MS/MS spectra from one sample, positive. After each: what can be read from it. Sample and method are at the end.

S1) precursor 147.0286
61.0286 80 C2H5O2+ loss of C3H2O3
68.9971 940 C3HO2+ loss of C2H6O3
87.0075 334 C3H3O3+ loss of C2H4O2
100.0755 34
111.0075 545 C5H3O3+ loss of 2 H2O
129.0180 999 C5H5O4+ loss of H2O
130.0212 51
Annotation: The ion is C5H7O5+. Elutes at 118 s.

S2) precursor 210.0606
68.9971 61 C3HO2+
111.0075 421 C5H3O3+ loss of CH9NO4
129.0179 999 C5H5O4+ loss of CH7NO3
130.0215 36
139.0023 641
140.0057 32
147.0284 123 C5H7O5+ loss of CH5NO2
157.0129 182 C6H5O5+ loss of 2 H2O + NH3
175.0238 57 C6H7O6+ loss of H2O + NH3
Annotation: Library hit: Citric acid; C6H8O7; [M+NH4]+; O=C(O)CC(O)(CC(=O)O)C(=O)O. Class: Organic acids and derivatives > Carboxylic acids and derivatives. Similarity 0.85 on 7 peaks. Elutes at 122 s.

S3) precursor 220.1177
57.0700 105 C4H9+
59.0491 55 C3H7O+
68.9970 66
72.0443 323 C3H6NO+
85.0645 68 C5H9O+
89.0594 194
90.0549 999 C3H8NO2+
98.0237 79 C4H4NO2+
116.0343 73 C4H6NO3+
124.0753 181 C7H10NO+ loss of C2H8O4
137.9226 83
142.0853 66 C7H12NO2+ loss of C2H6O3
152.0564 77
155.9780 64
174.1125 71 C8H16NO3+ loss of CH2O2
184.0969 329 C9H14NO3+ loss of 2 H2O
202.1068 543 C9H16NO4+ loss of H2O
220.1174 317 C9H18NO5+ (precursor)
Annotation: Level 3: C9H17NO5 | [M+H]+ | pantothenic acid or isomer | C(CC(=O)O)NC(=O)C(O)C(C)(C)CO. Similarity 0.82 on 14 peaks. Elutes at 126 s.

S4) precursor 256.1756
60.9625 54
77.1073 56
89.0596 999 C4H9O2+
90.0628 81
98.0235 65
133.0857 668 C6H13O3+
145.0998 66
156.1501 60
163.0757 341
166.0457 58
190.9531 64
190.9947 70
215.0152 284
239.1478 267 C10H23O6+ loss of NH3
Annotation: The ion is C10H26NO6+. This ion alone may not settle the call. Elutes at 133 s.

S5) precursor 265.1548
56.9349 52
72.0806 356 C4H10N+
73.9663 55
85.9955 51
177.0907 578 C11H13O2+ loss of C3H8N2O
219.1487 260 C13H19N2O+ loss of CH2O2
257.8444 60
265.1535 999 C14H21N2O3+ (precursor)
Annotation: The ion is C14H21N2O3+. Elutes at 153 s.

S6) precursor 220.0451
55.0543 43 C4H7+
57.0701 63 C4H9+
89.0595 204 C4H9O2+
95.0847 31
111.0075 186 C5H3O3+
115.0389 65 C5H7O3+
129.0180 47 C5H5O4+ loss of C2H5NO3
131.8860 34
132.9794 37
134.9952 62
139.0025 999
157.0133 47 C6H5O5+ loss of CH5NO2
157.0493 217
173.0471 30
205.1586 35
216.1541 31
Annotation: Tentative composition C7H10NO7+. Elutes at 166 s.

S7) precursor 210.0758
81.0695 66 C6H9+
83.0491 84 C5H7O+
84.9592 65
91.0542 74 C7H7+
95.0854 111 C7H11+
100.0392 360 C4H6NO2+
105.0333 285 C7H5O+
111.0073 312 C5H3O3+ loss of C5H9NO
126.0184 999 C5H4NO3+ loss of C5H8O
129.0179 864 C5H5O4+ loss of C5H7N
135.0439 290 C8H7O2+ loss of C2H5NO2
139.0026 479
144.0290 732 C5H6NO4+ loss of C5H6
147.0292 106
149.0597 835 C9H9O2+ loss of CH3NO2
157.0126 68
182.0810 93 C9H12NO3+ loss of CO
192.0653 128 C10H10NO3+ loss of H2O
Annotation: The ion is C10H12NO4+. Elutes at 189 s.

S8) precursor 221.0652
68.9970 38
88.0756 86
111.0076 258 C5H3O3+
115.0390 116 C5H7O3+
129.0181 327 C5H5O4+ loss of C3H8O3
139.0024 999
157.0131 135 C6H5O5+ loss of C2H8O2
157.0493 309 C7H9O4+ loss of CH2O2 + H2O
185.0442 154 C8H9O5+ loss of 2 H2O
Annotation: C8H13O7+; most likely C8H12O7 as [M+H]+. No structure assigned. Class: Carboxylic acids and derivatives. Elutes at 196 s.
Structure candidates for C8H12O7 [M+H]+, most likely first: 0.40 2-(2-ethoxy-2-oxoethyl)-2-hydroxybutanedioic acid, CCOC(=O)CC(O)(CC(=O)O)C(=O)O | 0.04 Citronensauredimethylester, COC(=O)CC(O)(CC(=O)OC)C(=O)O | 0.03 3-ethoxycarbonyl-3-hydroxypentanedioic acid, CCOC(=O)C(O)(CC(=O)O)CC(=O)O | 0.53 not listed

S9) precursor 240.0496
59.0494 366
69.0335 84 C4H5O+
70.0286 67 C3H4NO+
81.0700 55
91.0538 92 C7H7+
99.0439 618 C5H7O2+
103.0750 84
105.0334 999 C7H5O+
124.0030 512
125.0230 325 C6H5O3+
126.0553 70 C6H8NO2+
137.0233 385 C7H5O3+
149.0239 80 C8H5O3+ loss of C2H5NO3
163.0752 544
164.0793 75
167.0337 59 C8H7O4+ loss of C2H3NO2
194.0449 312 C9H8NO4+ loss of CH2O2
222.0394 109 C10H8NO5+ loss of H2O
Annotation: C10H10NO6+; most likely C10H9NO6 as [M+H]+. No structure assigned. Elutes at 222 s.

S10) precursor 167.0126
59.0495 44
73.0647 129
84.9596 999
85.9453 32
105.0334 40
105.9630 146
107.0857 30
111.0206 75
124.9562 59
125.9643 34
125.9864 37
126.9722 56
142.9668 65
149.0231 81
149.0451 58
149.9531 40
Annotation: Unassigned. Elutes at 339 s.

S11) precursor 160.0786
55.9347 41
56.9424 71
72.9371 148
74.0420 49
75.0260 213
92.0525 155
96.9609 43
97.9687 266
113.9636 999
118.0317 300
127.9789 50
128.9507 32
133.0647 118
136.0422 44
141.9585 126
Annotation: Not annotated. Elutes at 384 s.

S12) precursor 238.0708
53.0743 45
59.0493 237 C3H7O+
69.0334 102 C4H5O+
91.0541 76 C7H7+
96.8784 51
96.8854 48
105.0333 829 C7H5O+
153.0176 105 C7H5O4+ loss of C4H7NO
163.0751 596 C10H11O2+ loss of CHNO3
163.9971 245
167.0698 254 C9H11O3+ loss of C2HNO2
178.0492 65 C9H8NO3+ loss of C2H4O2
179.8518 54
182.0092 101 C7H4NO5+ loss of C4H8
206.0442 56 C10H8NO4+ loss of CH4O
210.0766 270 C10H12NO4+ loss of CO
226.1477 53
238.0706 999 C11H12NO5+ (precursor)
Annotation: C11H12NO5+; most likely C11H11NO5 as [M+H]+. No structure assigned. Elutes at 427 s.

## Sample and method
Listed for the study as a whole: Aspergillaceae sp., Meruliaceae sp.
Mass spectrometer: Q Exactive Plus
Preparation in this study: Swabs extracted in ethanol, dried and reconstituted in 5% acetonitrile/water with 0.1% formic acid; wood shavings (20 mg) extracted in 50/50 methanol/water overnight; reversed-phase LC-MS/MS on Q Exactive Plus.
Sample: method: reverse phase LC-MS/MS, Q Exactive Plus; extract: ethanol swab extract; material: surface swab of wetted wood coupon (microbial growth)
Dataset: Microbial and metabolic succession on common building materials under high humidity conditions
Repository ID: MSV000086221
